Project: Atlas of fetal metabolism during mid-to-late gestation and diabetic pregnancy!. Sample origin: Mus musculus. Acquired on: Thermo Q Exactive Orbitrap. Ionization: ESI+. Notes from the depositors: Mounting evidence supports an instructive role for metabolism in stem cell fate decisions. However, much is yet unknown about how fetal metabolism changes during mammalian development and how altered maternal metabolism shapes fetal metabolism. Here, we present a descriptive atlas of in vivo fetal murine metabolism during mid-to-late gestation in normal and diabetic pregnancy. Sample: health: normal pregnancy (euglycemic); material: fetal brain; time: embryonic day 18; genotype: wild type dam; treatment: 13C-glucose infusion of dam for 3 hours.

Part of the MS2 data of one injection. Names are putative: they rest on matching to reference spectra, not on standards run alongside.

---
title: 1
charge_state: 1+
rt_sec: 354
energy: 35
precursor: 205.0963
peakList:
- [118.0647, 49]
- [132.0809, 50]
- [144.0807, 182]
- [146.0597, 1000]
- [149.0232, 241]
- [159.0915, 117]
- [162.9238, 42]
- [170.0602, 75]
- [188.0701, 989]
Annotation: Tryptophan, C11H12N2O2, [M+H]+, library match (level 2). SMILES NC(Cc1c[nH]c2ccccc12)C(=O)O The spectrum does not separate it from O=C(O)CNCc1c[nH]c2ccccc12. Class: Indoles and derivatives.
Peak assignments: 118.0647 C8H8N+ (loss of C3H5NO2) | 132.0809 C9H10N+ (loss of C2H3NO2) | 144.0807 C10H10N+ (loss of CH3NO2) | 146.0597 C9H8NO+ (loss of C2H5NO) | 159.0915 C10H11N2+ (loss of CH2O2) | 170.0602 C11H8NO+ (loss of H2O + NH3) | 188.0701 C11H10NO2+ (loss of NH3)

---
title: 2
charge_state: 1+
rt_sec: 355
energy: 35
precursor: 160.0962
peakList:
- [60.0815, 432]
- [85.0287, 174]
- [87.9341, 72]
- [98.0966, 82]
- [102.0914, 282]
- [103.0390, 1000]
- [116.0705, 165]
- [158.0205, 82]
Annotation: Ion formula C7H14NO3+; adduct and structure open.
Peak assignments: 60.0815 C3H10N+ (loss of C4H4O3) | 85.0287 C4H5O2+ (loss of C3H9NO) | 98.0966 C6H12N+ (loss of CH2O3) | 102.0914 C5H12NO+ (loss of C2H2O2) | 103.0390 C4H7O3+ (loss of C3H7N) | 116.0705 C5H10NO2+ (loss of C2H4O)
Structure candidates, most likely first: C[N+](C)(C)CC(O)C(=O)C=O as [M]+ (in silico) 22% | 3-Dehydrocarnitine, C[N+](C)(C)CC(=O)CC(=O)O as [M+H]+ 3% | something else 75%

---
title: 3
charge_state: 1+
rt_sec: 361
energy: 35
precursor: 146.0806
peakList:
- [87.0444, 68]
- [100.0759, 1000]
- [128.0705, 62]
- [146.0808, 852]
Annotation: Likely formula C6H11NO3 ([M+H]+, ion C6H12NO3+). Likely class: Carboxylic acids and derivatives.
Peak assignments: 87.0444 C4H7O2+ (loss of C2H5NO) | 100.0759 C5H10NO+ (loss of CH2O2) | 128.0705 C6H10NO2+ (loss of H2O) | 146.0808 C6H12NO3+ (precursor)
Structure candidates for C6H11NO3 [M+H]+, most likely first: CN1CC(O)CC1C(=O)O 30% | O=C(O)C1CCC(O)CN1 9% | something else 61%

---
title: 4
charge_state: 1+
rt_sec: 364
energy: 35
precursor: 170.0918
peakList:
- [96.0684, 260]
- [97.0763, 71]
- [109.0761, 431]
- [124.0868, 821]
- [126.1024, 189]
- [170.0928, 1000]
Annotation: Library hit: 3-methylhistidine; C7H11N3O2; [M+H]+; n1cc(CC(N)C(=O)O)n(C)c1. Compound class: Organic acids and derivatives / Carboxylic acids and derivatives.
Peak assignments: 97.0763 C5H9N2+ (piece *Cc1cncn1C) | 109.0761 C6H9N2+ (loss of CH3NO2) | 124.0868 C6H10N3+ (loss of CH2O2) | 126.1024 C6H12N3+ (loss of CO2) | 170.0928 C7H12N3O2+ (precursor)

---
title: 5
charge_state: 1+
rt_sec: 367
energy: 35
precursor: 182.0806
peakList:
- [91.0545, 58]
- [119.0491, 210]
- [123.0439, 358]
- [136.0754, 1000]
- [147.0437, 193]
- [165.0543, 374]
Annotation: C9H11NO3, seen as [M+H]+. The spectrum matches Tyrosine, NC(Cc1ccc(O)cc1)C(=O)O (MSI level 2). Class: Organic acids and derivatives > Carboxylic acids and derivatives.
Peak assignments: 91.0545 C7H7+ (loss of C2H5NO3) | 119.0491 C8H7O+ (loss of CH5NO2) | 123.0439 C7H7O2+ (loss of C2H5NO) | 136.0754 C8H10NO+ (loss of CH2O2) | 147.0437 C9H7O2+ (loss of H2O + NH3) | 165.0543 C9H9O3+ (loss of NH3)

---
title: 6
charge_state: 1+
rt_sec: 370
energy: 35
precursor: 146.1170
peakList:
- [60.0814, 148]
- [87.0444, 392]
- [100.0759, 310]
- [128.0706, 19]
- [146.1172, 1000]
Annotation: Ion formula C7H16NO2+; adduct and structure open.
Peak assignments: 60.0814 C3H10N+ (loss of C4H6O2) | 87.0444 C4H7O2+ (loss of C3H9N) | 100.0759 C5H10NO+ (loss of C2H6O) | 146.1172 C7H16NO2+ (precursor)
Structure candidates for C7H16NO2 [M]+, most likely first: Acetylcholine, CC(=O)OCC[N+](C)(C)C 42% | Deoxycarnitine, C[N+](C)(C)CCCC(=O)O 13% | something else 45%

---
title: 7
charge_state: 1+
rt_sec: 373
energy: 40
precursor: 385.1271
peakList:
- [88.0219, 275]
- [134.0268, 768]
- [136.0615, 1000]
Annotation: Best structure, with high confidence: S-adenosylhomocysteine, Nc1ncnc2c1ncn2C1OC(CSCCC(N)C(=O)O)C(O)C1O (C14H20N6O5S, [M+H]+). Likely class: 5'-deoxyribonucleosides.
Peak assignments: 88.0219 C3H6NS+ | 134.0268 C4H8NO2S+ (piece *SCCC(N)C(=O)O)
Structure candidates for C14H20N6O5S [M+H]+, most likely first: S-adenosylhomocysteine, Nc1ncnc2c1ncn2C1OC(CSCCC(N)C(=O)O)C(O)C1O 91% | something else 9%

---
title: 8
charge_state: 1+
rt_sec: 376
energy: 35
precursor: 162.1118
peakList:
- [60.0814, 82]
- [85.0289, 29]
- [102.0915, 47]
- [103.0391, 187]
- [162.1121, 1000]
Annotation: Ion formula C7H16NO3+; adduct and structure open.
Peak assignments: 60.0814 C3H10N+ (loss of C4H6O3) | 85.0289 C4H5O2+ (loss of C3H11NO) | 102.0915 C5H12NO+ (loss of C2H4O2) | 103.0391 C4H7O3+ (loss of C3H9N) | 162.1121 C7H16NO3+ (precursor)

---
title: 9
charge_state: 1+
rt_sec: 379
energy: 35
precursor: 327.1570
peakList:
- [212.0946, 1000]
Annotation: Unassigned.

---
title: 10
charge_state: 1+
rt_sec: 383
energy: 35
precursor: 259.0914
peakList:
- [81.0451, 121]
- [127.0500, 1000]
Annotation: Likely formula C10H14N2O6 ([M+H]+, ion C10H15N2O6+).
Peak assignments: 81.0451 C4H5N2+ (loss of C6H10O6) | 127.0500 C5H7N2O2+ (loss of C5H8O4)
Structure candidates for C10H14N2O6 [M+H]+, most likely first: Imidazoleacetic acid riboside, O=C(O)Cc1cn(C2OC(CO)C(O)C2O)cn1 45% | something else 55%

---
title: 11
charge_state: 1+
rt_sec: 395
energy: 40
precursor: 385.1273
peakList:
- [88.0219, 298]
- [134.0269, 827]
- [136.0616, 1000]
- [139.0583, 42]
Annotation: Best structure, with high confidence: S-adenosylhomocysteine, Nc1ncnc2c1ncn2C1OC(CSCCC(N)C(=O)O)C(O)C1O (C14H20N6O5S, [M+H]+). Likely class: 5'-deoxyribonucleosides.
Peak assignments: 88.0219 C3H6NS+ | 134.0269 C4H8NO2S+ (piece *SCCC(N)C(=O)O) | 139.0583 C8H11S+
Structure candidates for C14H20N6O5S [M+H]+, most likely first: S-adenosylhomocysteine, Nc1ncnc2c1ncn2C1OC(CSCCC(N)C(=O)O)C(O)C1O 90% | something else 10%

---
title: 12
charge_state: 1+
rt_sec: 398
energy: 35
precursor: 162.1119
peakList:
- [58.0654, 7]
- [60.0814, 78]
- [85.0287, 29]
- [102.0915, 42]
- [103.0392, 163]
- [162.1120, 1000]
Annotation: Ion formula C7H16NO3+; adduct and structure open.
Peak assignments: 58.0654 C3H8N+ (loss of C4H8O3) | 60.0814 C3H10N+ (loss of C4H6O3) | 85.0287 C4H5O2+ (loss of C3H11NO) | 102.0915 C5H12NO+ (loss of C2H4O2) | 103.0392 C4H7O3+ (loss of C3H9N) | 162.1120 C7H16NO3+ (precursor)

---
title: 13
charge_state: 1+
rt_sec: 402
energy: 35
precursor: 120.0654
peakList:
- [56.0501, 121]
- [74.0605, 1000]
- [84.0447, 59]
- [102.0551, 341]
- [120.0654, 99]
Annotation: Likely formula C4H9NO3 ([M+H]+, ion C4H10NO3+). Likely class: Carboxylic acids and derivatives.
Peak assignments: 56.0501 C3H6N+ (loss of CH2O2 + H2O) | 74.0605 C3H8NO+ (loss of CH2O2) | 84.0447 C4H6NO+ (loss of 2 H2O) | 102.0551 C4H8NO2+ (loss of H2O) | 120.0654 C4H10NO3+ (precursor)
Structure candidates for C4H9NO3 [M+H]+, most likely first: threonine, CC(O)C(N)C(=O)O 16% | something else 84%

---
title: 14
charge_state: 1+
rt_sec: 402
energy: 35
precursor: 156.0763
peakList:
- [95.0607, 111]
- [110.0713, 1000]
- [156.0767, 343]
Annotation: Best structure, with high confidence: histidine, NC(Cc1c[nH]cn1)C(=O)O (C6H9N3O2, [M+H]+). Likely class: Carboxylic acids and derivatives.
Peak assignments: 95.0607 C5H7N2+ (loss of CH3NO2) | 110.0713 C5H8N3+ histidine immonium | 156.0767 C6H10N3O2+ (precursor)
Structure candidates for C6H9N3O2 [M+H]+, most likely first: histidine, NC(Cc1c[nH]cn1)C(=O)O 95% | something else 5%

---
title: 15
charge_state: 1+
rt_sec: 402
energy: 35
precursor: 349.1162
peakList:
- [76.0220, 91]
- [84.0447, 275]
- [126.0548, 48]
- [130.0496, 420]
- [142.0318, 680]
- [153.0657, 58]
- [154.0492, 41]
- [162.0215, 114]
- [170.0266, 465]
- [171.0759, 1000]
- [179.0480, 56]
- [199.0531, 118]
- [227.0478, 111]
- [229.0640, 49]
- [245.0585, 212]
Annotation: Likely formula C12H20N4O6S ([M+H]+, ion C12H21N4O6S+). Likely class: Carboxylic acids and derivatives.
Peak assignments: 76.0220 C2H6NS+ | 84.0447 C4H6NO+ | 126.0548 C6H8NO2+ | 130.0496 C5H8NO3+ | 142.0318 C6H8NOS+ | 153.0657 C7H9N2O2+ (loss of C5H12N2O4S) | 154.0492 C7H8NO3+ (loss of C5H13N3O3S) | 162.0215 C5H8NO3S+ (loss of C7H13N3O3) | 170.0266 C7H8NO2S+ (loss of C5H13N3O4) | 171.0759 C7H11N2O3+ (loss of C5H10N2O3S) | 179.0480 C5H11N2O3S+ (loss of C7H10N2O3) | 199.0531 C8H11N2O2S+ (loss of C4H10N2O4) | 227.0478 C9H11N2O3S+ (loss of C3H10N2O3) | 229.0640 C9H13N2O3S+ (loss of C3H8N2O3) | 245.0585 C9H13N2O4S+ (loss of C3H8N2O2)

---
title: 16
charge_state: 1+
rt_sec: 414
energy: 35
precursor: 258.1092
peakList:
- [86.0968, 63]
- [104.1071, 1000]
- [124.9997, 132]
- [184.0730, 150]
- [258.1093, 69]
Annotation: [M+H]+ of Glycero-3-phosphocholine (C8H20NO6P); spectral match. C[N+](C)(C)CCOP(=O)([O-])OCC(O)CO. (Lipids and lipid-like molecules > Glycerophospholipids).
Peak assignments: 86.0968 C5H12N+ (loss of C3H9O6P) | 104.1071 C5H14NO+ (loss of C3H7O5P) | 124.9997 C2H6O4P+ (loss of C6H15NO2) | 184.0730 C5H15NO4P+ (loss of C3H6O2) | 258.1093 C8H21NO6P+ (precursor)

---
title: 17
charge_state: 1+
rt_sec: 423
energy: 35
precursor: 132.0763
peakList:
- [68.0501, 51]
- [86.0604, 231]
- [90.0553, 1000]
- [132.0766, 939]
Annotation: [M+H]+, C4H9N3O2, CN(CC(=O)O)C(=N)N, Creatine [level 2]. Belongs to Carboxylic acids and derivatives.
Peak assignments: 90.0553 C3H8NO2+ (loss of CH2N2) | 132.0766 C4H10N3O2+ (precursor)

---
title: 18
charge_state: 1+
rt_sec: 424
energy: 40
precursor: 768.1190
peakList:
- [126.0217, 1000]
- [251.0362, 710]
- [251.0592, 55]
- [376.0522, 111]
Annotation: Unknown.

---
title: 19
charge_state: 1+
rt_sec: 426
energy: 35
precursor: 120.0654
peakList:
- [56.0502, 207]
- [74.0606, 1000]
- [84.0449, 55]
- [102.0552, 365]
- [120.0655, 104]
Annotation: Likely formula C4H9NO3 ([M+H]+, ion C4H10NO3+). Likely class: Carboxylic acids and derivatives.
Peak assignments: 56.0502 C3H6N+ (loss of CH2O2 + H2O) | 74.0606 C3H8NO+ (loss of CH2O2) | 84.0449 C4H6NO+ (loss of 2 H2O) | 102.0552 C4H8NO2+ (loss of H2O) | 120.0655 C4H10NO3+ (precursor)
Structure candidates for C4H9NO3 [M+H]+, most likely first: threonine, CC(O)C(N)C(=O)O 16% | something else 84%

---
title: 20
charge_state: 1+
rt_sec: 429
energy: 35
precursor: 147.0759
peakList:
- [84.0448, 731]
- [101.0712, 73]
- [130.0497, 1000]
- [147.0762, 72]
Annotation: Best structure, with high confidence: Glutamine, NC(=O)CCC(N)C(=O)O (C5H10N2O3, [M+H]+). Likely class: Carboxylic acids and derivatives.
Peak assignments: 84.0448 C4H6NO+ (loss of CH5NO2) | 101.0712 C4H9N2O+ (loss of CH2O2) | 130.0497 C5H8NO3+ (loss of NH3) | 147.0762 C5H11N2O3+ (precursor)
Structure candidates for C5H10N2O3 [M+H]+, most likely first: Glutamine, NC(=O)CCC(N)C(=O)O 91% | something else 9%

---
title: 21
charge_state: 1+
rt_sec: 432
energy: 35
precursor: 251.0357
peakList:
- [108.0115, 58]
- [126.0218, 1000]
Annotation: Ion formula C4H15N2O6S2+; adduct and structure open.
Peak assignments: 108.0115 C2H6NO2S+ (loss of C2H9NO4S) | 126.0218 C2H8NO3S+ (loss of C2H7NO3S)

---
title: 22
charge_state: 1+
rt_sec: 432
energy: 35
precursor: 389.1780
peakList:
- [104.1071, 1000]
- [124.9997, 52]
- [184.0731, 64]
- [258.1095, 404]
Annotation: No annotation.

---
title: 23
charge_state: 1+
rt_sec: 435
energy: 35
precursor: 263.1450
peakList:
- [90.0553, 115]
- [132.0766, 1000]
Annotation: Ion formula C8H19N6O4+; adduct and structure open. Likely class: Carboxylic acids and derivatives.
Peak assignments: 90.0553 C3H8NO2+ (loss of C5H11N5O2) | 132.0766 C4H10N3O2+ (loss of C4H9N3O2)

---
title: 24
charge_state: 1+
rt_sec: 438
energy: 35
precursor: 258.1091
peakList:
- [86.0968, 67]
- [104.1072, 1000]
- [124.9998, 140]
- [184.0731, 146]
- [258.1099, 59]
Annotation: Glycero-3-phosphocholine, C8H20NO6P, [M+H]+, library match (level 2). SMILES C[N+](C)(C)CCOP(=O)([O-])OCC(O)CO. Compound class: Glycerophospholipids.
Peak assignments: 86.0968 C5H12N+ (loss of C3H9O6P) | 104.1072 C5H14NO+ (loss of C3H7O5P) | 124.9998 C2H6O4P+ (loss of C6H15NO2) | 184.0731 C5H15NO4P+ (loss of C3H6O2) | 258.1099 C8H21NO6P+ (precursor)

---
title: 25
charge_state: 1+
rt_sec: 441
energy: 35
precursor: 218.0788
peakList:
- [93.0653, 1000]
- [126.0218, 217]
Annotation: No annotation.
